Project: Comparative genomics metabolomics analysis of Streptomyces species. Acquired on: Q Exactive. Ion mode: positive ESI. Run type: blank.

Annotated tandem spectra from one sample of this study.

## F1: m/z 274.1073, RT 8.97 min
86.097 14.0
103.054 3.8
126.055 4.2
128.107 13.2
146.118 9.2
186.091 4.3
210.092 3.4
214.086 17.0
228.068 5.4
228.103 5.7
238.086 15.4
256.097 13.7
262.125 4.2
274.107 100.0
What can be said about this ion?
The ion is C15H16NO4+.
Annotated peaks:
  274.107 = C15H16NO4+ (precursor)
  256.097 = C15H14NO3+ (loss of H2O)
  238.086 = C15H12NO2+ (loss of 2 H2O)
  228.103 = C14H14NO2+ (loss of CH2O2)
  214.086 = C13H12NO2+ (loss of C2H4O2)
  210.092 = C14H12NO+ (loss of CH2O2 + H2O)
  186.091 = C12H12NO+ (loss of C3H4O3)
  126.055 = C6H8NO2+
  103.054 = C8H7+

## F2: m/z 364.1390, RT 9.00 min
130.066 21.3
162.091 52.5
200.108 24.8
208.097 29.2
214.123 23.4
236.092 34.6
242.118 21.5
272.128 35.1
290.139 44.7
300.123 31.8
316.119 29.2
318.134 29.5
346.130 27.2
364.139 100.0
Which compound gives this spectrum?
C18H22NO7+; most likely C18H21NO7 as [M+H]+. No structure assigned.
Annotated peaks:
  364.139 = C18H22NO7+ (precursor)
  346.130 = C18H20NO6+ (loss of H2O)
  318.134 = C17H20NO5+ (loss of CH2O2)
  316.119 = C17H18NO5+ (loss of CH4O2)
  290.139 = C16H20NO4+ (loss of C2H2O3)
  272.128 = C16H18NO3+ (loss of C2H4O4)
  242.118 = C15H16NO2+
  236.092 = C12H14NO4+
  214.123 = C14H16NO+
  208.097 = C11H14NO3+
  200.108 = C13H14NO+
  162.091 = C10H12NO+
  130.066 = C9H8N+

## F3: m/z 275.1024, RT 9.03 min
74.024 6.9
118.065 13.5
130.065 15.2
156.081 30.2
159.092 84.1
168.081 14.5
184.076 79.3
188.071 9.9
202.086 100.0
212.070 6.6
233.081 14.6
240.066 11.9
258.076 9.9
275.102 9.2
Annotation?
C14H15N2O4+ fits the precursor and fragments; [M+H]+ of C14H14N2O4. Structure not assigned.
Annotated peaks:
  275.102 = C14H15N2O4+ (precursor)
  258.076 = C14H12NO4+ (loss of NH3)
  240.066 = C14H10NO3+ (loss of H2O + NH3)
  233.081 = C13H13O4+ (loss of CH2N2)
  212.070 = C13H10NO2+ (loss of CH5NO2)
  202.086 = C12H12NO2+ (loss of C2H3NO2)
  188.071 = C11H10NO2+ (loss of C3H5NO2)
  184.076 = C12H10NO+ (loss of C2H5NO3)
  168.081 = C12H10N+
  159.092 = C10H11N2+
  156.081 = C11H10N+
  130.065 = C9H8N+
  118.065 = C8H8N+
  74.024 = C2H4NO2+

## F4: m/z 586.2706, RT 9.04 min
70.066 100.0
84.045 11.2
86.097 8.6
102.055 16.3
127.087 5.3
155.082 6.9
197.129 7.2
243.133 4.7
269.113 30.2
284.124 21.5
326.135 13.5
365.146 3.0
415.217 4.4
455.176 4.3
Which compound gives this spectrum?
C25H40N5O11+; most likely C25H39N5O11 as [M+H]+. No structure assigned.
Annotated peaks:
  326.135 = C14H20N3O6+
  284.124 = C12H18N3O5+
  269.113 = C12H17N2O5+
  197.129 = C10H17N2O2+
  155.082 = C7H11N2O2+
  127.087 = C6H11N2O+
  102.055 = C4H8NO2+
  86.097 = C5H12N+
  84.045 = C4H6NO+
  70.066 = C4H8N+

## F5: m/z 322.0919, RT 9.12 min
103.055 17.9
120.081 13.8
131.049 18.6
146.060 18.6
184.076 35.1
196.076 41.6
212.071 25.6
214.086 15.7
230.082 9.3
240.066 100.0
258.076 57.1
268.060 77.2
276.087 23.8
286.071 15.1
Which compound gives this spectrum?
Precursor ion composition C15H16NO7+; no structure assigned.
Annotated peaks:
  286.071 = C15H12NO5+ (loss of 2 H2O)
  276.087 = C14H14NO5+ (loss of CH2O2)
  268.060 = C15H10NO4+ (loss of 3 H2O)
  258.076 = C14H12NO4+ (loss of CH2O2 + H2O)
  240.066 = C14H10NO3+ (loss of CH6O4)
  230.082 = C13H12NO3+ (loss of C2H4O4)
  214.086 = C13H12NO2+
  212.071 = C13H10NO2+
  196.076 = C13H10NO+
  184.076 = C12H10NO+
  146.060 = C9H8NO+
  131.049 = C9H7O+
  120.081 = C8H10N+
  103.055 = C8H7+

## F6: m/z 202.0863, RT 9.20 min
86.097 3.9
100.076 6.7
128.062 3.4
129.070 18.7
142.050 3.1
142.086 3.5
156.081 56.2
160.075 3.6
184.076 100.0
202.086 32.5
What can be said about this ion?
Ion C12H12NO2+; neutral C12H11NO2, RDBE 8; structure open.
Annotated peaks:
  202.086 = C12H12NO2+ (precursor)
  184.076 = C12H10NO+ (loss of H2O)
  156.081 = C11H10N+ (loss of CH2O2)
  129.070 = C10H9+ (loss of C2H3NO2)

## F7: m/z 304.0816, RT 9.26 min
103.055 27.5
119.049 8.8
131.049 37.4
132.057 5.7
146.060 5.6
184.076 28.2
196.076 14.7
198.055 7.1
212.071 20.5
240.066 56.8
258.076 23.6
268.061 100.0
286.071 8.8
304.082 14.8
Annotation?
C15H14NO6+; most likely C15H13NO6 as [M+H]+. No structure assigned.
Annotated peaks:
  304.082 = C15H14NO6+ (precursor)
  286.071 = C15H12NO5+ (loss of H2O)
  268.061 = C15H10NO4+ (loss of 2 H2O)
  240.066 = C14H10NO3+ (loss of CH2O2 + H2O)
  212.071 = C13H10NO2+ (loss of C2H4O4)
  198.055 = C12H8NO2+
  196.076 = C13H10NO+
  184.076 = C12H10NO+
  146.060 = C9H8NO+
  131.049 = C9H7O+
  119.049 = C8H7O+
  103.055 = C8H7+

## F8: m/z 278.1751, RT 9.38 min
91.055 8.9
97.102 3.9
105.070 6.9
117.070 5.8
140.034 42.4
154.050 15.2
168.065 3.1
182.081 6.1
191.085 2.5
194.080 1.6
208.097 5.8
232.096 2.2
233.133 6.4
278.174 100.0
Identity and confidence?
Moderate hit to 2-hydroxy-6,6a,8,10-tetramethyl-6,7,8,9,10,10a-hexahydroisochromeno[4,3-c]pyridin-1-one, CC1CC(C)C2c3c(ccn(O)c3=O)OC(C)C2(C)C1; C16H23NO3 as [M+H]+. The formula is firmer than the structure.
Annotated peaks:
  278.174 = C16H24NO3+ (precursor)
  208.097 = C11H14NO3+ (loss of C5H10)
  182.081 = C9H12NO3+ (loss of C7H12)
  154.050 = C7H8NO3+
  140.034 = C6H6NO3+

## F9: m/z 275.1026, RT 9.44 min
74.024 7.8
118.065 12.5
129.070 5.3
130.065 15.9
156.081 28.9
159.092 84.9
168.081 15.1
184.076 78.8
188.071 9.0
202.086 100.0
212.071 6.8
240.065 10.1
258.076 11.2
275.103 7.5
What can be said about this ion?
Ion C14H15N2O4+; neutral C14H14N2O4, RDBE 9; structure open.
Annotated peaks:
  275.103 = C14H15N2O4+ (precursor)
  258.076 = C14H12NO4+ (loss of NH3)
  240.065 = C14H10NO3+ (loss of H2O + NH3)
  212.071 = C13H10NO2+ (loss of CH5NO2)
  202.086 = C12H12NO2+ (loss of C2H3NO2)
  188.071 = C11H10NO2+ (loss of C3H5NO2)
  184.076 = C12H10NO+ (loss of C2H5NO3)
  168.081 = C12H10N+
  159.092 = C10H11N2+
  156.081 = C11H10N+
  130.065 = C9H8N+
  129.070 = C10H9+
  118.065 = C8H8N+
  74.024 = C2H4NO2+

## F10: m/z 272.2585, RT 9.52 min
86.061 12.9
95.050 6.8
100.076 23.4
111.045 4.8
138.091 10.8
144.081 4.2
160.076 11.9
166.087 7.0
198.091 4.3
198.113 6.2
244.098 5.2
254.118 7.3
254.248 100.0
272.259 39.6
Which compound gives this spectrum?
The ion is C16H34NO2+.
Annotated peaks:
  272.259 = C16H34NO2+ (precursor)
  254.248 = C16H32NO+ (loss of H2O)
  100.076 = C5H10NO+
  95.050 = C6H7O+
  86.061 = C4H8NO+

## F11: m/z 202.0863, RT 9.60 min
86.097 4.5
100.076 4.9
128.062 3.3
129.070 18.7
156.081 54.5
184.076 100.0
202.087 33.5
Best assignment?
Ion C12H12NO2+; neutral C12H11NO2, RDBE 8; structure open.
Annotated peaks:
  202.087 = C12H12NO2+ (precursor)
  184.076 = C12H10NO+ (loss of H2O)
  156.081 = C11H10N+ (loss of CH2O2)
  129.070 = C10H9+ (loss of C2H3NO2)

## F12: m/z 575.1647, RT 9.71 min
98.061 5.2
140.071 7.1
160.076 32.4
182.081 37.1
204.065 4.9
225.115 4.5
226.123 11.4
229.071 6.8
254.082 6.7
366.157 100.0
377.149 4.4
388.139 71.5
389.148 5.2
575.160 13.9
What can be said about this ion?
No annotation.

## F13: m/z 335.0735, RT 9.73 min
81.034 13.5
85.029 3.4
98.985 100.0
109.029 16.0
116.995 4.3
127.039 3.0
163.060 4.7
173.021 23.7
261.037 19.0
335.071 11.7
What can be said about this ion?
C9H20O11P+; most likely C9H19O11P as [M+H]+. No structure assigned. Class: Glycerophospholipids.
Annotated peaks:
  335.071 = C9H20O11P+ (precursor)
  261.037 = C6H14O9P+ (loss of C3H6O2)
  173.021 = C3H10O6P+
  163.060 = C6H11O5+
  109.029 = C6H5O2+
  98.985 = H4O4P+
  81.034 = C5H5O+
Structure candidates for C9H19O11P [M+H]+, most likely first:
  Glycerylphosphoinositol, O=P(O)(OCC(O)CO)OC1C(O)C(O)C(O)C(O)C1O, p=0.38
  O=P(O)(OCC(O)CO)OC1OC(CO)C(O)C(O)C1O, p=0.04
  O=P(O)(OC(CO)CO)OC1C(O)C(O)C(O)C(O)C1O (in silico), p=0.03
  none of these, p=0.55

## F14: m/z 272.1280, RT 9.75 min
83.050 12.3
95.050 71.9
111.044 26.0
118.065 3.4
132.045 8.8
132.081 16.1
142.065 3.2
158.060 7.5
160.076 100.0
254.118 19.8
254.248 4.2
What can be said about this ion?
C16H18NO3+; most likely C16H17NO3 as [M+H]+. No structure assigned.
Annotated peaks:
  254.118 = C16H16NO2+ (loss of H2O)
  160.076 = C10H10NO+
  158.060 = C10H8NO+
  132.081 = C9H10N+
  132.045 = C8H6NO+
  111.044 = C6H7O2+
  95.050 = C6H7O+
  83.050 = C5H7O+

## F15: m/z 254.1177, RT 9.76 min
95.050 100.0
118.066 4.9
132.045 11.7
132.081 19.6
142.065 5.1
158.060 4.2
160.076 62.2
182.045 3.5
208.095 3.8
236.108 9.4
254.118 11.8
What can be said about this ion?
The ion is C16H16NO2+. Possibly an in-source product of F14.
Annotated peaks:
  254.118 = C16H16NO2+ (precursor)
  236.108 = C16H14NO+ (loss of H2O)
  160.076 = C10H10NO+ (loss of C6H6O)
  158.060 = C10H8NO+ (loss of C6H8O)
  142.065 = C10H8N+
  132.081 = C9H10N+
  132.045 = C8H6NO+
  118.066 = C8H8N+
  95.050 = C6H7O+

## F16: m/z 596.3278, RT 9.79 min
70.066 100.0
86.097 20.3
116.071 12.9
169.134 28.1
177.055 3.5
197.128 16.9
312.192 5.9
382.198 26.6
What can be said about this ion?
C28H46N5O9+; most likely C28H45N5O9 as [M+H]+. No structure assigned. Class: Polypeptides.
Annotated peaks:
  382.198 = C18H28N3O6+
  312.192 = C15H26N3O4+
  197.128 = C10H17N2O2+
  169.134 = C9H17N2O+
  116.071 = C5H10NO2+
  86.097 = C5H12N+
  70.066 = C4H8N+

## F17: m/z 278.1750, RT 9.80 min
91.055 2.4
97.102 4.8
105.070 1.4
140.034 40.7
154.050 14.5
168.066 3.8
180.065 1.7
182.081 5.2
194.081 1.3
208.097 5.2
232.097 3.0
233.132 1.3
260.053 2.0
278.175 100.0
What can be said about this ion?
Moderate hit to 2-hydroxy-6,6a,8,10-tetramethyl-6,7,8,9,10,10a-hexahydroisochromeno[4,3-c]pyridin-1-one, CC1CC(C)C2c3c(ccn(O)c3=O)OC(C)C2(C)C1; C16H23NO3 as [M+H]+. The formula is firmer than the structure.
Annotated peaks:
  278.175 = C16H24NO3+ (precursor)
  208.097 = C11H14NO3+ (loss of C5H10)
  194.081 = C10H12NO3+ (loss of C6H12)
  182.081 = C9H12NO3+ (loss of C7H12)
  180.065 = C9H10NO3+ (loss of C7H14)
  168.066 = C8H10NO3+
  154.050 = C7H8NO3+
  140.034 = C6H6NO3+

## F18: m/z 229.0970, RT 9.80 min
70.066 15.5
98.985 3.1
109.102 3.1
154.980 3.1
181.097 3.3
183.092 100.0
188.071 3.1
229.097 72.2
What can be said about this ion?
Tentative composition C13H13N2O2+.
Annotated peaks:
  229.097 = C13H13N2O2+ (precursor)
  183.092 = C12H11N2+ (loss of CH2O2)
  70.066 = C4H8N+
Structure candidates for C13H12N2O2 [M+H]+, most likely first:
  CC1=NC(C(=O)O)Cc2c1[nH]c1ccccc21, p=0.16
  none of these, p=0.84

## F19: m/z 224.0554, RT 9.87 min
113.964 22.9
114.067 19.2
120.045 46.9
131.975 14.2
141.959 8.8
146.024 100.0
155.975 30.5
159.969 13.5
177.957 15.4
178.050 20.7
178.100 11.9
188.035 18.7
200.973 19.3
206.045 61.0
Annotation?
C10H10NO5+; most likely C10H9NO5 as [M+H]+. No structure assigned.
Annotated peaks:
  206.045 = C10H8NO4+ (loss of H2O)
  188.035 = C10H6NO3+ (loss of 2 H2O)
  178.050 = C9H8NO3+ (loss of CH2O2)
  120.045 = C7H6NO+
Structure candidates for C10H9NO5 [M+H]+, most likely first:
  2-(2-carboxyacetamido)benzoic acid, O=C(O)CC(=O)Nc1ccccc1C(=O)O, p=0.45
  none of these, p=0.55

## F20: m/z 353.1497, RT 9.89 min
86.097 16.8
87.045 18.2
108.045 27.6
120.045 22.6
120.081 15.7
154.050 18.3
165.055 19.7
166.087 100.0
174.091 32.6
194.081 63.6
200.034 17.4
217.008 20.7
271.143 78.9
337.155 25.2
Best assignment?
The ion is C20H21N2O4+.
Annotated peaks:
  200.034 = C11H6NO3+
  194.081 = C10H12NO3+
  174.091 = C11H12NO+
  166.087 = C9H12NO2+
  165.055 = C9H9O3+
  154.050 = C7H8NO3+
  120.081 = C8H10N+
  120.045 = C7H6NO+
  108.045 = C6H6NO+
  87.045 = C4H7O2+
  86.097 = C5H12N+
